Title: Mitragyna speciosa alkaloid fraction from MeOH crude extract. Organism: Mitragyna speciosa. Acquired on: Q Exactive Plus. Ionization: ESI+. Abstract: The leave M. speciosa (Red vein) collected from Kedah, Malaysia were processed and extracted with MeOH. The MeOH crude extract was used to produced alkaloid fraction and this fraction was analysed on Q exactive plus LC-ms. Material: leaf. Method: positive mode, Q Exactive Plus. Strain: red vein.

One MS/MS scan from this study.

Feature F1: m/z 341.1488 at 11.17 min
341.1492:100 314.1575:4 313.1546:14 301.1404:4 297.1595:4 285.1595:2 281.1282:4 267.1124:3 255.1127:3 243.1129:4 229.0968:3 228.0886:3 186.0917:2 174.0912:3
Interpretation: Ion C19H21N2O4+, likely [M+H]+ of C19H20N2O4; structure open.
Peak formulas, by exact mass: 174.0912 C11H12NO+; 186.0917 C12H12NO+; 228.0886 C13H12N2O2+•; 229.0968 C13H13N2O2+; 243.1129 C14H15N2O2+; 255.1127 C15H15N2O2+; 267.1124 C16H15N2O2+; 281.1282 C17H17N2O2+; 285.1595 C17H21N2O2+; 297.1595 C18H21N2O2+; 313.1546 C18H21N2O3+; 341.1492 C19H21N2O4+ precursor
